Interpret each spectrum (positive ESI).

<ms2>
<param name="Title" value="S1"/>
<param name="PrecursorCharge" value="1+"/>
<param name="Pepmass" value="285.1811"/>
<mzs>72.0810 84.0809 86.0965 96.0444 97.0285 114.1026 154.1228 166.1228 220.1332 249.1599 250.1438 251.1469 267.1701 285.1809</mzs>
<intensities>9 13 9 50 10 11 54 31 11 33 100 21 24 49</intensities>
<label>"C4H10N+" "C5H10N+" "C5H12N+" "C5H6NO+" "C5H5O2+" "" "C9H16NO+" "C10H16NO+" "C13H18NO2+ loss of CH7NO2" "C14H21N2O2+ loss of 2 H2O" "C14H20NO3+ loss of H2O + NH3" "" "C14H23N2O3+ loss of H2O" "precursor"</label>
</ms2>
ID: C14H25N2O4+; most likely C14H24N2O4 as [M+H]+. No structure assigned. RT 147 s.

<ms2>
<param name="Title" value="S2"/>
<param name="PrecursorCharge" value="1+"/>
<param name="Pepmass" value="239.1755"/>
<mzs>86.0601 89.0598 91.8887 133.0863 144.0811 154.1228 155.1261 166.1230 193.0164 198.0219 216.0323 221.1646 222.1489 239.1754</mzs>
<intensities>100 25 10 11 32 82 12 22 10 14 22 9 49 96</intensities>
<label>"C4H8NO+" "" "" "" "C10H10N+ loss of C3H13NO2" "C9H16NO+ loss of C4H7NO" "" "C10H16NO+ loss of C3H7NO" "" "" "" "C13H21N2O+ loss of H2O" "C13H20NO2+ loss of NH3" "precursor"</label>
</ms2>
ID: The ion is C13H23N2O2+. RT 150 s.

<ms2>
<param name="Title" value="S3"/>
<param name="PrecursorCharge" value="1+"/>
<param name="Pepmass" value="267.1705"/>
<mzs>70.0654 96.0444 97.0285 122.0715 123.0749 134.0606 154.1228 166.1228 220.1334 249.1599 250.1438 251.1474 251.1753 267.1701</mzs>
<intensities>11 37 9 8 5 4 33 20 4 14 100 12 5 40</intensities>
<label>"C4H8N+" "C5H6NO+" "C5H5O2+" "" "" "C8H8NO+" "C9H16NO+" "C10H16NO+" "C13H18NO2+ loss of CH5NO" "C14H21N2O2+ loss of H2O" "C14H20NO3+ loss of NH3" "" "" "precursor"</label>
</ms2>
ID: The ion is C14H23N2O3+. RT 151 s.

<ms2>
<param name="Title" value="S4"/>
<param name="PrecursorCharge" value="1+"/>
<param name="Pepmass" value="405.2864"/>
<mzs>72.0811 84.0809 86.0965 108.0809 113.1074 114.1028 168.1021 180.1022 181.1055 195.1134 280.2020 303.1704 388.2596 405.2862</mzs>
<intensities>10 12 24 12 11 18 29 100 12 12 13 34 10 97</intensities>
<label>"C4H10N+" "C5H10N+" "C5H12N+" "C7H10N+" "C6H13N2+" "C5H12N3+" "C9H14NO2+" "C10H14NO2+" "" "C10H15N2O2+" "C15H26N3O2+" "C17H23N2O3+" "C22H34N3O3+ loss of NH3" "precursor"</label>
</ms2>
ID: Best ion formula, uncertain: C22H37N4O3+. RT 153 s.

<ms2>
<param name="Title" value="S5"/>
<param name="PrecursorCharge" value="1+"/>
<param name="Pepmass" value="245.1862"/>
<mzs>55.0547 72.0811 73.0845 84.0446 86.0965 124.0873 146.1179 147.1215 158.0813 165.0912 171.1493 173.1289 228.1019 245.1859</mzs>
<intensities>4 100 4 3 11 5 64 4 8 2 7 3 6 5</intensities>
<label>"C4H7+" "C4H10N+" "" "C4H6NO+" "C5H12N+" "" "C7H16NO2+ loss of C5H9NO" "" "" "" "" "" "" "precursor"</label>
</ms2>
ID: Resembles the [M+H]+ spectrum of Valylproline (CC(C)C(N)C(=O)N1CCCC1C(=O)O, m/z 215.1390); the precursor differs by +C2H6. So [M+H]+ of C12H24N2O3. The formula is firmer than the structure. RT 153 s.

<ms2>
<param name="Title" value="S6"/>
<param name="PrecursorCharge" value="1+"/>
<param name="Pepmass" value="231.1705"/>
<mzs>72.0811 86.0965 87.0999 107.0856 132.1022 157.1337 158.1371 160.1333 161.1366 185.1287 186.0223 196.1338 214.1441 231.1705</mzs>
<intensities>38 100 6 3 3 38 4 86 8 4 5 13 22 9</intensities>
<label>"C4H10N+" "C5H12N+" "" "" "" "C8H17N2O+ loss of C3H6O2" "" "C8H18NO2+ loss of C3H5NO" "" "C9H17N2O2+ loss of C2H6O" "" "C11H18NO2+ loss of H2O + NH3" "C11H20NO3+ loss of NH3" "precursor"</label>
</ms2>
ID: The ion is C11H23N2O3+. Class: Carboxylic acids and derivatives. RT 153 s.

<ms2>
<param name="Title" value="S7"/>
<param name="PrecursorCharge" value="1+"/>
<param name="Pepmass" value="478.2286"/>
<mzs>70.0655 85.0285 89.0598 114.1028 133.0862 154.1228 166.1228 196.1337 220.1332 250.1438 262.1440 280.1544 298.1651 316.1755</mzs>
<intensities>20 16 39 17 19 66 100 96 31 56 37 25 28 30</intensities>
<label>"C4H8N+" "C4H5O2+" "C4H9O2+" "" "C6H13O3+" "C9H16NO+" "C10H16NO+" "C11H18NO2+" "C13H18NO2+" "C14H20NO3+" "C15H20NO3+" "C15H22NO4+" "C15H24NO5+" "C15H26NO6+"</label>
</ms2>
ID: The ion is C21H36NO11+. RT 154 s.

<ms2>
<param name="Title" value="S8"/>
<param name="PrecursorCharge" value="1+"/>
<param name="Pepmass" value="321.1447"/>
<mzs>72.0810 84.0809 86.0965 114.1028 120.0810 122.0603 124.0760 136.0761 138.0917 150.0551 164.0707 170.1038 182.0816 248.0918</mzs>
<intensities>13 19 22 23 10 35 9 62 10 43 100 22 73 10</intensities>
<label>"C4H10N+" "C5H10N+" "C5H12N+" "" "C8H10N+" "C7H8NO+" "C7H10NO+" "C8H10NO+" "C8H12NO+" "C8H8NO2+" "C9H10NO2+" "" "C9H12NO3+" "C13H14NO4+ loss of C3H7NO"</label>
</ms2>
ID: Best ion formula, uncertain: C16H21N2O5+. Another ion of the same compound would help confirm this. RT 154 s.

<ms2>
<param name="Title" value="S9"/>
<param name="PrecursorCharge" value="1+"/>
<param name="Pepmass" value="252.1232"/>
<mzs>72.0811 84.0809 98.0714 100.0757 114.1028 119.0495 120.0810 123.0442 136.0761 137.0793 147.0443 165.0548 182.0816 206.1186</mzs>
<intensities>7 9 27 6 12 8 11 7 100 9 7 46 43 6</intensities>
<label>"" "" "" "" "" "C8H7O+" "C8H10N+" "C7H7O2+" "C8H10NO+" "" "C9H7O2+" "C9H9O3+ loss of C4H9NO" "C9H12NO3+ loss of C4H6O" "C12H16NO2+ loss of CH2O2"</label>
</ms2>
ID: Formula C13H17NO4, ion [M+H]+. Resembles Tyr-C4:0 (CCCC(=O)NC(Cc1ccc(O)cc1)C(=O)O) but not peak for peak; possibly an isomer. RT 154 s.

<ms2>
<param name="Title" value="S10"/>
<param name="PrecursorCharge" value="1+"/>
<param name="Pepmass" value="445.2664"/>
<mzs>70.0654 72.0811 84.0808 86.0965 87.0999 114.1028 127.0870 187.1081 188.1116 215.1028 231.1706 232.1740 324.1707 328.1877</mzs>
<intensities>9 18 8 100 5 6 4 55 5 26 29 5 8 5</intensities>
<label>"C4H8N+" "C4H10N+" "C5H10N+" "C5H12N+" "" "C5H12N3+" "" "C8H15N2O3+" "" "C9H15N2O4+" "C11H23N2O3+" "" "" "C15H26N3O5+"</label>
</ms2>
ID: C20H37N4O7+; most likely C20H36N4O7 as [M+H]+. No structure assigned. Class: Polypeptides. RT 155 s.
Chance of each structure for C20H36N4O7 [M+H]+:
16% CC(C)CC(NC(=O)C(NC(=O)C(N)CC(=O)O)C(C)C)C(=O)NC(C(=O)O)C(C)C (in silico)
3% CCC(C)C(NC(=O)C(NC(=O)C(N)CC(=O)O)C(C)C)C(=O)NC(C(=O)O)C(C)C (in silico)
81% not listed

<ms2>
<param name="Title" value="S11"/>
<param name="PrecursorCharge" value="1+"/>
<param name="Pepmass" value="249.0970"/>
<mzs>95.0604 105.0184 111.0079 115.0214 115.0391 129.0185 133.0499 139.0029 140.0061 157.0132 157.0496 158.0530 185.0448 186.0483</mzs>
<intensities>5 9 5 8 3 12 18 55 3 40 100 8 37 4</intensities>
<label>"" "C3H5O4+" "C5H3O3+" "" "" "C5H5O4+" "C5H9O4+" "" "" "" "C7H9O4+ loss of C3H8O3" "" "C8H9O5+ loss of C2H8O2" ""</label>
</ms2>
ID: C10H17O7+; most likely C10H16O7 as [M+H]+. No structure assigned. Class: Carboxylic acids and derivatives. RT 159 s.
Chance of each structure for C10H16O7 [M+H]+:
30% 5-ethoxy-3-ethoxycarbonyl-3-hydroxy-5-oxopentanoic acid, CCOC(=O)CC(O)(CC(=O)O)C(=O)OCC
29% CCOC(=O)CC(O)(CC(=O)OCC)C(=O)O
5% 2-ethoxy-2-(2-ethoxy-2-oxoethyl)butanedioic acid, CCOC(=O)CC(CC(=O)O)(OCC)C(=O)O
36% not listed

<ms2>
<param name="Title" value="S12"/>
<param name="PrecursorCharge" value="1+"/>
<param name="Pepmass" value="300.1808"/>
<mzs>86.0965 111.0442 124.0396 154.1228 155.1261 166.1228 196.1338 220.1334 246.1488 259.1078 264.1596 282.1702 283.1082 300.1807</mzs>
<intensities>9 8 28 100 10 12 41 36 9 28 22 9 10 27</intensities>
<label>"C5H12N+" "C6H7O2+" "C6H6NO2+" "C9H16NO+" "" "C10H16NO+" "C11H18NO2+" "C13H18NO2+ loss of C2H8O3" "C15H20NO2+ loss of 3 H2O" "" "C15H22NO3+ loss of 2 H2O" "C15H24NO4+ loss of H2O" "" "precursor"</label>
</ms2>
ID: The ion is C15H26NO5+. RT 160 s.

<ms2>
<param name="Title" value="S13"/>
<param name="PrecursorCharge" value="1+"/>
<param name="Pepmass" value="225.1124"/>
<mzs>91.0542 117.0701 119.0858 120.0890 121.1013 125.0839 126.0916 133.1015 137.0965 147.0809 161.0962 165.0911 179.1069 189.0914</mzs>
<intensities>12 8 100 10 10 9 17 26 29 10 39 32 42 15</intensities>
<label>"C7H7+" "C9H9+" "C9H11+" "" "C9H13+" "" "" "C10H13+ loss of C2H4O4" "C9H13O+ loss of C3H4O3" "C10H11O+ loss of C2H6O3" "C11H13O+ loss of CH2O2 + H2O" "C10H13O2+ loss of C2H4O2" "C11H15O2+ loss of CH2O2" "C12H13O2+ loss of 2 H2O"</label>
</ms2>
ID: C12H17O4+; most likely C12H16O4 as [M+H]+. No structure assigned. RT 160 s.

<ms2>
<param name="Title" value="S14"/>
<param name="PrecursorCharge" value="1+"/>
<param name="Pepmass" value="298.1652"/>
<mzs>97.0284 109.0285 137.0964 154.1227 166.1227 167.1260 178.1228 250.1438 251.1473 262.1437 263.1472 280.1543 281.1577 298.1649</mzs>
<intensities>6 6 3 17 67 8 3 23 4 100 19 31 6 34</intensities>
<label>"C5H5O2+" "C6H5O2+" "" "C9H16NO+" "C10H16NO+" "" "" "C14H20NO3+ loss of CH4O2" "" "C15H20NO3+ loss of 2 H2O" "" "C15H22NO4+ loss of H2O" "" "precursor"</label>
</ms2>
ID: The ion is C15H24NO5+. RT 161 s.

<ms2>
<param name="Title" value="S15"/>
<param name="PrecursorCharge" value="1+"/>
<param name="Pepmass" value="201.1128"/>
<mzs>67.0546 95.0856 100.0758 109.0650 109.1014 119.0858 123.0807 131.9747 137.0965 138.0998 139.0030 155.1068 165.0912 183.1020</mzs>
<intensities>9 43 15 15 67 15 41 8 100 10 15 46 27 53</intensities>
<label>"C5H7+" "C7H11+" "" "C7H9O+ loss of C3H8O3" "C8H13+ loss of C2H4O4" "C9H11+ loss of CH6O4" "C8H11O+ loss of C2H6O3" "" "C9H13O+ loss of CH2O2 + H2O" "" "" "C9H15O2+ loss of CH2O2" "C10H13O2+ loss of 2 H2O" "C10H15O3+ loss of H2O"</label>
</ms2>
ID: The ion is C10H17O4+. Possibly formed in the source. RT 162 s.

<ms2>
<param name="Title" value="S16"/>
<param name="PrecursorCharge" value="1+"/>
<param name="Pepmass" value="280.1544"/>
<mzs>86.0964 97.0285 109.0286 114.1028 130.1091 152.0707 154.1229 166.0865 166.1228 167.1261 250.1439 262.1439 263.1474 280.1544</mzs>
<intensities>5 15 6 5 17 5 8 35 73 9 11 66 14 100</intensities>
<label>"C5H12N+" "C5H5O2+" "C6H5O2+" "" "" "C8H10NO2+" "C9H16NO+" "C9H12NO2+" "C10H16NO+" "" "C14H20NO3+ loss of CH2O" "C15H20NO3+ loss of H2O" "" "precursor"</label>
</ms2>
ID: The ion is C15H22NO4+. Co-elutes with S14, which gives this ion as a fragment: possibly formed in the source. RT 162 s.

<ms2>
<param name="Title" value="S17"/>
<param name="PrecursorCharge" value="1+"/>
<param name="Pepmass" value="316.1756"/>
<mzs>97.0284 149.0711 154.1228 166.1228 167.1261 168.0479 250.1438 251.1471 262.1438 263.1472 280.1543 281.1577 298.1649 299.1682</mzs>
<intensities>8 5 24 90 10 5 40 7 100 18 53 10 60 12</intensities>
<label>"C5H5O2+" "" "C9H16NO+" "C10H16NO+" "" "" "C14H20NO3+ loss of CH6O3" "" "C15H20NO3+ loss of 3 H2O" "" "C15H22NO4+ loss of 2 H2O" "" "C15H24NO5+ loss of H2O" ""</label>
</ms2>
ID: C15H26NO6+; most likely C15H25NO6 as [M+H]+. No structure assigned. RT 164 s.
Chance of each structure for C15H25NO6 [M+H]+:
15% O=C(CN1CC2(CCCCC2)CC1=O)C(O)C(O)C(O)CO (in silico)
85% not listed

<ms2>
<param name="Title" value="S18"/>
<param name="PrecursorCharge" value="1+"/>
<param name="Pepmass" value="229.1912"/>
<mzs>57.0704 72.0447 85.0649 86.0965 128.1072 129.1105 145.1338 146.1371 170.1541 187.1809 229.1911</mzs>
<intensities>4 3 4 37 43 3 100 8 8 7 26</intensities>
<label>"" "C3H6NO+" "C5H9O+" "C5H12N+" "C7H14NO+" "" "C7H17N2O+ loss of C5H8O" "" "C10H20NO+ loss of C2H5NO" "C10H23N2O+ loss of C2H2O" "precursor"</label>
</ms2>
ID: Level 3: related to the [M+H]+ ion of a known compound, CCC(=O)NCCCCCNC(C)=O, with +C2H4 (+28.0313 Da). Likely C12H24N2O2, observed as [M+H]+. RT 164 s.

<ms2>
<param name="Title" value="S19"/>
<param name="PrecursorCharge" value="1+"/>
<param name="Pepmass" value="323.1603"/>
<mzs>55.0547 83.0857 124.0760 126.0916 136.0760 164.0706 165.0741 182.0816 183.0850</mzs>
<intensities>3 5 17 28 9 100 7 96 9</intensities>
<label>"" "C6H11+" "C7H10NO+" "C7H12NO+" "C8H10NO+" "C9H10NO2+" "" "C9H12NO3+" ""</label>
</ms2>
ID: Best ion formula, uncertain: C16H23N2O5+. RT 164 s.

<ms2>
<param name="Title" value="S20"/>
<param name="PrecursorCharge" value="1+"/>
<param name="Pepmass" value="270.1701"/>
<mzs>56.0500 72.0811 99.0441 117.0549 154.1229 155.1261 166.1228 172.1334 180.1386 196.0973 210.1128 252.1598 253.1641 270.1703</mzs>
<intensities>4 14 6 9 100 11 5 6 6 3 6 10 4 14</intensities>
<label>"" "C4H10N+" "C5H7O2+" "C5H9O3+" "C9H16NO+" "" "C10H16NO+" "C9H18NO2+ loss of C5H6O2" "C11H18NO+ loss of C3H6O3" "" "C11H16NO3+ loss of C3H8O" "C14H22NO3+ loss of H2O" "" "precursor"</label>
</ms2>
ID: The ion is C14H24NO4+. RT 165 s.

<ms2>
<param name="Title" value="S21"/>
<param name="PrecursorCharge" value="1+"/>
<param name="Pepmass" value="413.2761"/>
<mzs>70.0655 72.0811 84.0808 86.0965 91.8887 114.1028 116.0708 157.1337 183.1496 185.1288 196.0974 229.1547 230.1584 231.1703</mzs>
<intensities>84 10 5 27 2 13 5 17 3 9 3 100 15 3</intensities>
<label>"C4H8N+" "C4H10N+" "C5H10N+" "C5H12N+" "" "C5H12N3+" "C5H10NO2+" "C8H17N2O+" "" "C9H17N2O2+" "" "C11H21N2O3+" "" ""</label>
</ms2>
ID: C20H37N4O5+; most likely C20H36N4O5 as [M+H]+. No structure assigned. Class: Polypeptides. RT 166 s.

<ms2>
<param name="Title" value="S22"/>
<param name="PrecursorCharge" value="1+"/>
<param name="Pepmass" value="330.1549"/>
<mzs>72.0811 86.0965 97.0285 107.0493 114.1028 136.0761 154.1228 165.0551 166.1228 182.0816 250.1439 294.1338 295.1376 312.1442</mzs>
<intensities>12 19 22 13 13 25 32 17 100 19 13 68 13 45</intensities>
<label>"C4H10N+" "C5H12N+" "C5H5O2+" "C7H7O+" "" "C8H10NO+" "C9H16NO+" "C9H9O3+" "C10H16NO+" "C9H12NO3+" "C14H20NO3+ loss of CH4O4" "C15H20NO5+ loss of 2 H2O" "" "C15H22NO6+ loss of H2O"</label>
</ms2>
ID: The ion is C15H24NO7+. RT 169 s.

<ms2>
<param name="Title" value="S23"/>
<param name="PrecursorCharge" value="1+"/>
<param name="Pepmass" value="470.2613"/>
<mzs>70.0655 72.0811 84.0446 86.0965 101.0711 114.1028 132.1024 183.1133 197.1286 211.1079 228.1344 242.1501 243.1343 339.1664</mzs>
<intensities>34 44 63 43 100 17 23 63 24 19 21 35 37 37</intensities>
<label>"C4H8N+" "C4H10N+" "C4H6NO+" "C5H12N+" "C4H9N2O+" "C5H12N3+" "C6H14NO2+" "C9H15N2O2+" "C10H17N2O2+" "C10H15N2O3+" "C10H18N3O3+" "C11H20N3O3+" "C11H19N2O4+" "C15H23N4O5+"</label>
</ms2>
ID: C21H36N5O7+; most likely C21H35N5O7 as [M+H]+. No structure assigned. Class: Polypeptides. RT 169 s.

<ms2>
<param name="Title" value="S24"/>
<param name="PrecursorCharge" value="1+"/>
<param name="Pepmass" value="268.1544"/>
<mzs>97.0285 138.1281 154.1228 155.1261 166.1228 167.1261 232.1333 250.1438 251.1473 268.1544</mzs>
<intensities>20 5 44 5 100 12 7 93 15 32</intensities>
<label>"C5H5O2+" "C9H16N+" "C9H16NO+" "" "C10H16NO+" "" "C14H18NO2+ loss of 2 H2O" "C14H20NO3+ loss of H2O" "" "precursor"</label>
</ms2>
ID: The ion is C14H22NO4+. RT 172 s.

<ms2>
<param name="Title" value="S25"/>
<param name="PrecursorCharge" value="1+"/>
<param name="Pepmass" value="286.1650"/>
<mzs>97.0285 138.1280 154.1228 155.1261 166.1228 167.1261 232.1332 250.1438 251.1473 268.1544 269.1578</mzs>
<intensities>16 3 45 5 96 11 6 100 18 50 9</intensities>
<label>"C5H5O2+" "" "C9H16NO+" "" "C10H16NO+" "" "C14H18NO2+ loss of 3 H2O" "C14H20NO3+ loss of 2 H2O" "" "C14H22NO4+ loss of H2O" ""</label>
</ms2>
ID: C14H24NO5+; most likely C14H23NO5 as [M+H]+. No structure assigned. RT 172 s.

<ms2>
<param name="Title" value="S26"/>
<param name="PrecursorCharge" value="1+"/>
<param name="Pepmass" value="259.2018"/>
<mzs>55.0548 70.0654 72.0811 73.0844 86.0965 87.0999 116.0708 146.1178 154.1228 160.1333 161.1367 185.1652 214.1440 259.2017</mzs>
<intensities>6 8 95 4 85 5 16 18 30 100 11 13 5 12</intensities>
<label>"C4H7+" "C4H8N+" "C4H10N+" "" "C5H12N+" "" "C5H10NO2+" "C7H16NO2+" "" "C8H18NO2+ loss of C5H9NO" "" "C10H21N2O+ loss of C3H6O2" "" "precursor"</label>
</ms2>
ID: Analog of H-Leu-Ile-OH (CCC(C)C(NC(=O)C(N)CC(C)C)C(=O)O); mass difference +14.0157, +CH2. Formula C13H26N2O3, [M+H]+. Treat the relationship as a lead only. RT 173 s.

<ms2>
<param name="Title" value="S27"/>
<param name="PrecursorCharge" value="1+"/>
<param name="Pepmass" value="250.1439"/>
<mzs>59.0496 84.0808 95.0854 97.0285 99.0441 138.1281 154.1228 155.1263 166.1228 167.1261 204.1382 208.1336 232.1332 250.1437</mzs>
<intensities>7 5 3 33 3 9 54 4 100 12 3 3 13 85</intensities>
<label>"C3H7O+" "C5H10N+" "" "C5H5O2+" "" "C9H16N+" "C9H16NO+ loss of C5H4O2" "" "C10H16NO+ loss of C4H4O2" "" "" "" "C14H18NO2+ loss of H2O" "precursor"</label>
</ms2>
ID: The ion is C14H20NO3+. RT 173 s.

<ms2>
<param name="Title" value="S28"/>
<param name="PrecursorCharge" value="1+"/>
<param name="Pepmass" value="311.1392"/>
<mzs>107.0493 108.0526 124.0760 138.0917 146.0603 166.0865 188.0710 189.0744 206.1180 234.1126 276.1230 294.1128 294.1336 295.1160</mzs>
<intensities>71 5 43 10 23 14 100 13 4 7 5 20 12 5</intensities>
<label>"C7H7O+" "" "C7H10NO+" "C8H12NO+" "C9H8NO+" "C9H12NO2+" "C11H10NO2+" "" "" "C13H16NO3+ loss of C5H3N" "" "C18H16NO3+ loss of NH3" "" ""</label>
</ms2>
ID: C18H19N2O3+; most likely C18H18N2O3 as [M+H]+. No structure assigned. RT 177 s.

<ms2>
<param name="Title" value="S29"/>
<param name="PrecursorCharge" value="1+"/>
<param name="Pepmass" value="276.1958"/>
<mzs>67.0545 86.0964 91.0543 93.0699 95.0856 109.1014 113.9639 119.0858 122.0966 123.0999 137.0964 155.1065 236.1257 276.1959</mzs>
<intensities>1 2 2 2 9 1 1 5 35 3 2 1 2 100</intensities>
<label>"" "C5H12N+" "C7H7+" "C7H9+" "C7H11+" "C8H13+" "" "C9H11+" "C8H12N+" "" "C9H13O+" "" "" "precursor"</label>
</ms2>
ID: The ion is C17H26NO2+. RT 179 s.

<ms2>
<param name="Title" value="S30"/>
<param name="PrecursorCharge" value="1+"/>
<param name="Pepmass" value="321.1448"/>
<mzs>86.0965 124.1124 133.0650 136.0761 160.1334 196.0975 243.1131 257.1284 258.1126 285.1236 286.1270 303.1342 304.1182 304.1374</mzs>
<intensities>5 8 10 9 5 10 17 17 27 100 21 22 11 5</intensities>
<label>"C5H12N+" "C8H14N+" "C9H9O+" "C8H10NO+" "" "C10H14NO3+" "C14H15N2O2+ loss of C2H6O3" "C15H17N2O2+ loss of CH2O2 + H2O" "C15H16NO3+ loss of CH5NO2" "C16H17N2O3+ loss of 2 H2O" "" "C16H19N2O4+ loss of H2O" "C16H18NO5+ loss of NH3" ""</label>
</ms2>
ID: C16H21N2O5+; most likely C16H20N2O5 as [M+H]+. No structure assigned. RT 179 s.

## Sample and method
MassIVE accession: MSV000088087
